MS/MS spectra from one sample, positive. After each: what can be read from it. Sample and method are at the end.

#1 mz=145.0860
Strong (over 20%): 71.049 [C4H7O+], 57.034 [C3H5O+], 89.060 [C4H9O2+], 145.086 [precursor], 122.019
Weak (up to 5%): 84.960, 72.053
Composition C7H13O3+; not identified further. (p = 1.00). Elutes at 2.1 min.
Possible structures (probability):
- 1-butyrylglycerol, CCCC(=O)OCC(O)CO as [M+H-H2O]+ (0.30)
- [(2R)-oxiran-2-yl]methyl butanoate, CCCC(=O)OCC1CO1 as [M+H]+ (0.05)
- not listed (0.65)

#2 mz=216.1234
Strong (over 20%): 113.060 [C6H9O2+], 104.071 [C4H10NO2+], 86.060 [C4H8NO+], 87.044 [C4H7O2+], 95.049 [C6H7O+]
Medium (5 to 20%): 84.960, 144.081 [C10H10N+], 151.938, 198.112 [C10H16NO3+], 216.123 [precursor], 189.043, 70.066 [C4H8N+], 116.071 [C5H10NO2+], 67.055 [C5H7+], 112.076 [C6H10NO+], 71.050 [C4H7O+], 157.027, 207.054, 56.965, 133.927, 180.102 [C10H14NO2+], 72.081 [C4H10N+]
Weak (up to 5%): 147.033, 99.044, 130.050, 85.065, 100.076, 151.055
Composition C10H18NO4+; not identified further. (p = 0.99). Elutes at 2.3 min.

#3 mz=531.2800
Strong (over 20%): 72.081 [C4H10N+], 262.102, 86.097 [C5H12N+], 245.077 [C9H13N2O6+], 171.112 [C8H15N2O2+]
Medium (5 to 20%): 203.066 [C7H11N2O5+], 228.051, 129.102 [C6H13N2O+], 148.061 [C5H10NO4+], 157.098 [C7H13N2O2+], 87.055 [C3H7N2O+], 70.065 [C4H8N+], 244.094 [C9H14N3O5+], 225.160 [C12H21N2O2+], 185.056 [C7H9N2O4+], 214.118 [C9H16N3O3+], 182.045 [C8H8NO4+]
Weak (up to 5%): 270.180, 70.029 [C3H4NO+], 102.054 [C4H8NO2+], 84.044 [C4H6NO+], 100.124, 245.054, 164.034, 119.088, 291.177, 84.964, 205.081
Ion C22H39N6O9+, likely [M+H]+ of C22H38N6O9; structure open. Likely class: Polypeptides. (p = 0.99). Elutes at 2.5 min.

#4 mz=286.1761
Strong (over 20%): 127.087 [C6H11N2O+], 70.065 [C4H8N+], 155.082 [C7H11N2O2+]
Medium (5 to 20%): 229.156, 72.081 [C4H10N+], 286.176 [precursor]
Weak (up to 5%): 183.149 [C10H19N2O+], 84.081 [C5H10N+], 86.097 [C5H12N+], 132.102 [C6H14NO2+], 116.071 [C5H10NO2+], 84.045 [C4H6NO+], 114.055, 131.082, 128.070, 269.149, 254.150, 128.090, 110.072, 240.911, 111.075
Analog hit: diprotin A | CCC(C)C(N)C(=O)N1CCCC1C(=O)NC(C(=O)O)C(C)CC | [M+H]+ | delta -56.0626 | -C4H8. Formula C13H23N3O4, [M+H]+. The scaffold is a hypothesis. Elutes at 2.5 min.

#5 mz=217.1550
Strong (over 20%): 86.097 [C5H12N+], 128.107 [C7H14NO+], 106.086 [C4H12NO2+], 62.060 [C2H8NO+], 113.060 [C6H9O2+], 88.076 [C4H10NO+], 129.066 [C5H9N2O2+]
Medium (5 to 20%): 74.060 [C3H8NO+], 156.102 [C8H14NO2+], 171.076, 73.065 [C4H9O+], 70.065 [C4H8N+], 95.049 [C6H7O+], 199.144 [C10H19N2O2+], 67.055 [C5H7+], 71.073, 104.071 [C4H10NO2+], 71.049 [C4H7O+], 101.071 [C4H9N2O+], 87.044 [C4H7O2+], 120.066 [C4H10NO3+], 102.055 [C4H8NO2+]
Weak (up to 5%): 149.013, 194.944, 129.110, 153.066, 69.070, 72.045
Best ion formula, uncertain: C10H21N2O3+. Likely class: Carboxylic acids and derivatives. (p = 0.80). Elutes at 2.8 min.

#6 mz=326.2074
Strong (over 20%): 70.065 [C4H8N+], 229.155 [C11H21N2O3+], 326.207 [precursor]
Medium (5 to 20%): 213.123 [C10H17N2O3+], 183.149 [C10H19N2O+], 126.055 [C6H8NO2+], 211.144 [C11H19N2O2+], 98.060 [C5H8NO+], 86.096 [C5H12N+]
Weak (up to 5%): 230.158, 116.071, 227.139, 195.113, 197.128, 130.086, 169.134
Ion C16H28N3O4+, likely [M+H]+ of C16H27N3O4; structure open. (p = 0.96). Elutes at 2.9 min.
Possible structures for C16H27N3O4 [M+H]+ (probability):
- Pro-Ile-Pro, CCC(C)C(NC(=O)C1CCCN1)C(=O)N1CCCC1C(=O)O (0.15)
- Ile-Pro-Pro, CCC(C)C(N)C(=O)N1CCCC1C(=O)N1CCCC1C(=O)O (0.08)
- Pro-Leu-Pro, CC(C)CC(NC(=O)C1CCCN1)C(=O)N1CCCC1C(=O)O (0.07)
- not listed (0.70)

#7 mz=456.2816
Strong (over 20%): 244.129 [C10H18N3O4+], 70.065 [C4H8N+], 147.076 [C5H11N2O3+]
Medium (5 to 20%): 86.097 [C5H12N+], 227.104 [C10H15N2O4+], 245.133, 185.165 [C10H21N2O+]
Weak (up to 5%): 72.081 [C4H10N+], 199.108 [C9H15N2O3+], 102.055 [C4H8NO2+], 129.102, 116.071, 167.081
Composition C21H38N5O6+; not identified further. (p = 1.00). Elutes at 3.0 min.

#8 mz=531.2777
Strong (over 20%): 72.081 [C4H10N+], 262.103 [C9H16N3O6+], 86.097 [C5H12N+], 245.077 [C9H13N2O6+], 171.113 [C8H15N2O2+]
Medium (5 to 20%): 228.050 [C9H10NO6+], 129.102 [C6H13N2O+], 203.066 [C7H11N2O5+], 214.119 [C9H16N3O3+], 185.056 [C7H9N2O4+], 148.060 [C5H10NO4+], 157.097 [C7H13N2O2+], 87.055 [C3H7N2O+], 270.181 [C13H24N3O3+], 225.160 [C12H21N2O2+], 244.093 [C9H14N3O5+], 384.224
Weak (up to 5%): 271.140, 226.082 [C9H12N3O4+], 182.045 [C8H8NO4+], 143.118, 531.277 [precursor], 361.172, 55.055, 227.066, 136.039, 272.123, 70.029
Ion C22H39N6O9+, likely [M+H]+ of C22H38N6O9; structure open. Likely class: Polypeptides. (p = 0.99). Elutes at 3.0 min.

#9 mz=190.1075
Strong (over 20%): 102.055 [C4H8NO2+], 120.066 [C4H10NO3+], 84.045 [C4H6NO+]
Medium (5 to 20%): 57.034 [C3H5O+], 56.050 [C3H6N+], 71.049 [C4H7O+], 117.055 [C5H9O3+], 87.044 [C4H7O2+]
Weak (up to 5%): 61.029, 55.055, 103.058, 190.108 [precursor]
Composition C8H16NO4+; not identified further. (p = 1.00). Elutes at 3.1 min.

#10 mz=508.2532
Strong (over 20%): 110.071 [C5H8N3+], 86.097 [C5H12N+], 227.114 [C9H15N4O3+]
Medium (5 to 20%): 508.251 [precursor], 70.065 [C4H8N+], 391.208 [C18H27N6O4+], 209.103 [C9H13N4O2+], 419.205 [C19H27N6O5+], 156.077 [C6H10N3O2+]
Weak (up to 5%): 402.180, 84.045, 84.081, 185.165, 129.102
Ion C22H34N7O7+, likely [M+H]+ of C22H33N7O7; structure open. Likely class: Polypeptides. (p = 0.95). Elutes at 3.1 min.
Possible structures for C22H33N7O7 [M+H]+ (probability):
- CCC(C)C(NC(=O)CNC(=O)C1CCC(=O)N1)C(=O)NC(Cc1cnc[nH]1)C(=O)NC(C)C(=O)O (in silico) (0.21)
- not listed (0.79)

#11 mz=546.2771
Strong (over 20%): 86.097 [C5H12N+], 300.155 [C13H22N3O5+], 187.071 [C7H11N2O4+], 72.081 [C4H10N+], 247.129 [C10H19N2O5+]
Medium (5 to 20%): 148.060 [C5H10NO4+], 159.076 [C6H11N2O3+], 70.065 [C4H8N+], 185.165 [C10H21N2O+], 244.166 [C11H22N3O3+], 127.086 [C6H11N2O+], 155.081 [C7H11N2O2+], 141.066 [C6H9N2O2+], 129.102 [C6H13N2O+], 272.161 [C12H22N3O4+], 213.160 [C11H21N2O2+]
Weak (up to 5%): 147.113 [C6H15N2O2+], 120.081 [C8H10N+], 84.081 [C5H10N+], 399.224, 87.100, 102.055, 371.229, 226.155, 301.159, 245.167, 69.070, 84.044
Ion C23H40N5O10+, likely [M+H]+ of C23H39N5O10; structure open. Likely class: Carboxylic acids and derivatives. (p = 0.96). Elutes at 3.1 min.
Possible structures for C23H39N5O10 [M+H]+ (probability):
- CCC(C)C(NC(=O)C(CCC(=O)O)NC(=O)CN)C(=O)NC(C(=O)NC(CCC(=O)O)C(=O)O)C(C)C (in silico) (0.13)
- not listed (0.87)

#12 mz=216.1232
Strong (over 20%): 113.060 [C6H9O2+], 86.060 [C4H8NO+], 104.071 [C4H10NO2+], 71.049 [C4H7O+]
Medium (5 to 20%): 70.065 [C4H8N+], 216.123 [precursor], 95.049 [C6H7O+], 110.071, 67.055 [C5H7+], 128.071 [C6H10NO2+], 198.113 [C10H16NO3+]
Weak (up to 5%): 116.071, 85.065, 114.063, 86.096, 146.118, 69.034
Composition C10H18NO4+; not identified further. Likely class: Carboxylic acids and derivatives. (p = 1.00). Elutes at 3.2 min.

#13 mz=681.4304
Strong (over 20%): 70.065 [C4H8N+], 372.224 [C16H30N5O5+], 226.119 [C10H16N3O3+], 211.144 [C11H19N2O2+], 183.149 [C10H19N2O+], 115.087 [C5H11N2O+], 72.081 [C4H10N+]
Medium (5 to 20%): 258.145 [C11H20N3O4+], 198.124 [C9H16N3O2+], 129.102 [C6H13N2O+], 257.161 [C11H21N4O3+], 86.097 [C5H12N+], 681.430 [precursor], 337.187, 147.113 [C6H15N2O2+], 169.134 [C9H17N2O+], 275.171 [C11H23N4O4+], 244.129 [C10H18N3O4+], 84.081 [C5H10N+]
Weak (up to 5%): 373.228, 292.202 [C16H26N3O2+], 197.129 [C10H17N2O2+], 239.151 [C11H19N4O2+], 129.066, 240.134, 130.086, 98.060, 101.071
Ion C32H57N8O8+, likely [M+H]+ of C32H56N8O8; structure open. (p = 0.98). Elutes at 3.2 min.
Possible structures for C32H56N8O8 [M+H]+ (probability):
- CC(C)CC(N)C(=O)N1CCCC1C(=O)NC(C(=O)N1CCCC1C(=O)NC(CCC(N)=O)C(=O)NC(CCCCN)C(=O)O)C(C)C (0.08)
- CCC(C)C(NC(=O)C1CCCN1C(=O)C(N)C(C)C)C(=O)N1CCCC1C(=O)NC(CCC(N)=O)C(=O)NC(CCCCN)C(=O)O (in silico) (0.03)
- not listed (0.89)

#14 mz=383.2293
Strong (over 20%): 70.065 [C4H8N+], 229.155 [C11H21N2O3+], 155.082 [C7H11N2O2+], 127.087 [C6H11N2O+], 286.176 [C13H24N3O4+]
Medium (5 to 20%): 383.229 [precursor], 86.097 [C5H12N+], 72.081 [C4H10N+], 84.081 [C5H10N+], 183.149 [C10H19N2O+], 84.045 [C4H6NO+], 110.071 [C5H8N3+]
Weak (up to 5%): 230.158, 129.102 [C6H13N2O+], 252.134, 71.069, 270.145, 102.055, 156.077, 337.223, 116.071
Ion C18H31N4O5+, likely [M+H]+ of C18H30N4O5; structure open. Likely class: Polypeptides. (p = 0.99). Elutes at 3.3 min.
Possible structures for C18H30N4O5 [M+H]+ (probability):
- CCC(C)C(NC(=O)C1CCCN1C(=O)CNC(=O)C1CCCN1)C(=O)O (in silico) (0.13)
- CC(C)CC(NC(=O)C1CCCN1C(=O)CNC(=O)C1CCCN1)C(=O)O (in silico) (0.05)
- not listed (0.82)

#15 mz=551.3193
Strong (over 20%): 213.123 [C10H17N2O3+], 70.065 [C4H8N+], 208.108 [C10H14N3O2+], 86.097 [C5H12N+]
Medium (5 to 20%): 116.071 [C5H10NO2+], 339.203 [C16H27N4O4+], 322.175 [C16H24N3O4+], 226.119 [C10H16N3O3+], 276.170 [C15H22N3O2+], 180.113 [C9H14N3O+], 211.144 [C11H19N2O2+], 209.092 [C10H13N2O3+], 181.097 [C9H13N2O2+], 183.149 [C10H19N2O+], 214.127, 533.308 [C26H41N6O6+], 326.207 [C16H28N3O4+]
Weak (up to 5%): 207.100, 321.192, 83.060, 551.320 [precursor], 84.044
Ion C26H43N6O7+, likely [M+H]+ of C26H42N6O7; structure open. Likely class: Polypeptides. (p = 0.99). Elutes at 3.4 min.
Possible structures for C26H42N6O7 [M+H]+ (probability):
- CC(C)CC(NC(=O)C1CCCN1C(=O)C(N)CCC(N)=O)C(=O)N1CCCC1C(=O)N1CCCC1C(=O)O (in silico) (0.08)
- CCC(C)C(NC(=O)C(CCC(N)=O)NC(=O)C1CCCN1)C(=O)N1CCCC1C(=O)N1CCCC1C(=O)O (in silico) (0.03)
- CCC(C)C(NC(=O)C1CCCN1C(=O)C(N)CCC(N)=O)C(=O)N1CCCC1C(=O)N1CCCC1C(=O)O (in silico) (0.03)
- not listed (0.86)

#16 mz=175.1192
Strong (over 20%): 70.065 [C4H8N+], 175.119 [precursor], 60.056, 116.071 [C5H10NO2+ (*CCCC(N)C(=O)O)], 130.098 [C5H12N3O+], 158.093 [C6H12N3O2+]
Medium (5 to 20%): 130.065, 112.087 [C5H10N3+], 158.060, 72.081 [C4H10N+], 157.109 [C6H13N4O+]
Weak (up to 5%): 148.076, 114.102 [C5H12N3+], 88.021, 115.087 [C5H11N2O+]
C6H14N4O2, seen as [M+H]+. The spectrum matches Arginine, N=C(N)NCCCC(N)C(=O)O (MSI level 2). Compound class: Organic acids and derivatives > Carboxylic acids and derivatives. Elutes at 3.5 min.

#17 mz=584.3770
Strong (over 20%): 70.065 [C4H8N+], 357.214 [C16H29N4O5+], 226.119 [C10H16N3O3+], 129.102 [C6H13N2O+], 115.087 [C5H11N2O+], 242.150 [C11H20N3O3+]
Medium (5 to 20%): 84.081 [C5H10N+], 198.124 [C9H16N3O2+], 243.134 [C11H19N2O4+], 340.186 [C16H26N3O5+], 584.377 [precursor], 86.097 [C5H12N+], 260.161 [C11H22N3O4+], 197.128 [C10H17N2O2+], 84.045 [C4H6NO+], 358.217, 101.071 [C4H9N2O+], 72.081 [C4H10N+]
Weak (up to 5%): 244.129 [C10H18N3O4+], 183.150, 110.071, 129.066, 227.122, 456.282, 210.161, 132.102, 102.055, 157.061
Ion C27H50N7O7+, likely [M+H]+ of C27H49N7O7; structure open. (p = 0.99). Elutes at 3.6 min.
Possible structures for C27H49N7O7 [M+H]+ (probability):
- CC(C)CC(NC(=O)C(CCC(N)=O)NC(=O)C1CCCN1C(=O)C(NC(=O)C(N)CCCCN)C(C)C)C(=O)O (in silico) (0.09)
- CCC(C)C(NC(=O)C(CCC(N)=O)NC(=O)C1CCCN1C(=O)C(NC(=O)C(N)CCCCN)C(C)C)C(=O)O (in silico) (0.03)
- not listed (0.88)

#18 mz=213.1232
Strong (over 20%): 70.065 [C4H8N+], 86.097 [C5H12N+], 213.123 [precursor], 116.071 [C5H10NO2+]
Medium (5 to 20%): 72.081 [C4H10N+], 185.165
Weak (up to 5%): 71.069
Composition C10H17N2O3+; not identified further. Likely class: Carboxylic acids and derivatives. (p = 1.00). Elutes at 3.6 min.

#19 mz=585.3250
Strong (over 20%): 70.065 [C4H8N+], 344.182 [C15H26N3O6+], 86.097 [C5H12N+], 227.103 [C10H15N2O4+], 199.108 [C9H15N2O3+]
Medium (5 to 20%): 229.118 [C10H17N2O4+], 131.118 [C6H15N2O+], 226.119 [C10H16N3O3+], 101.071 [C4H9N2O+], 72.081 [C4H10N+], 242.150 [C11H20N3O3+], 118.086 [C5H12NO2+], 84.045 [C4H6NO+], 115.087 [C5H11N2O+], 183.149 [C10H19N2O+], 128.071 [C6H10NO2+], 183.113 [C9H15N2O2+], 211.144 [C11H19N2O2+]
Weak (up to 5%): 585.325 [precursor], 345.185, 225.123 [C11H17N2O3+], 472.241 [C20H34N5O8+], 357.178 [C15H25N4O6+], 198.123, 116.071, 355.162, 208.096, 243.133
Ion C26H45N6O9+, likely [M+H]+ of C26H44N6O9; structure open. Likely class: Carboxylic acids and derivatives. (p = 0.97). Elutes at 3.6 min.
Possible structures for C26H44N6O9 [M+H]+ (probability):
- CC(C)CC(N)C(=O)NC(CCC(N)=O)C(=O)N1CCCC1C(=O)NC(CCC(=O)O)C(=O)NC(C(=O)O)C(C)C (in silico) (0.10)
- not listed (0.90)

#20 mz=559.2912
Strong (over 20%): 86.097 [C5H12N+], 104.053 [C4H10NS+], 70.065 [C4H8N+], 200.103 [C8H14N3O3+], 201.087 [C8H13N2O4+], 183.149 [C10H19N2O+], 342.185 [C16H28N3O3S+], 201.106 [C9H17N2OS+], 218.114 [C8H16N3O4+], 229.101
Medium (5 to 20%): 211.144 [C11H19N2O2+], 339.203 [C16H27N4O4+], 559.291 [precursor], 181.097 [C9H13N2O2+], 101.071 [C4H9N2O+], 242.150 [C11H20N3O3+], 56.050 [C3H6N+], 428.250 [C19H34N5O6+], 84.044 [C4H6NO+], 90.055 [C3H8NO2+], 324.174 [C16H26N3O2S+], 470.243 [C21H36N5O5S+], 131.118 [C6H15N2O+], 294.181 [C15H24N3O3+], 331.197 [C14H27N4O5+]
Weak (up to 5%): 155.081, 69.070, 72.081
Ion C24H43N6O7S+, likely [M+H]+ of C24H42N6O7S; structure open. Likely class: Polypeptides. (p = 0.98). Elutes at 3.7 min.
Possible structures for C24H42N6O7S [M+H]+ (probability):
- CCC(C)C(NC(=O)C1CCCN1C(=O)C(N)CCSC)C(=O)NC(CCC(N)=O)C(=O)NC(C)C(=O)O (0.29)
- CSCCC(N)C(=O)N1CCCC1C(=O)NC(CC(C)C)C(=O)NC(CCC(N)=O)C(=O)NC(C)C(=O)O (in silico) (0.05)
- not listed (0.66)

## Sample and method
Sample origin: Escherichia coli
MS platform: Q Exactive
Preparation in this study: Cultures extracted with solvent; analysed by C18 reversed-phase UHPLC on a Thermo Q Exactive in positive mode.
Method: C18 RP-UHPLC positive, Q Exactive
Title: cheese cultures - Jan 2018
Keywords: cheese, bacteria, fungi, untargeted
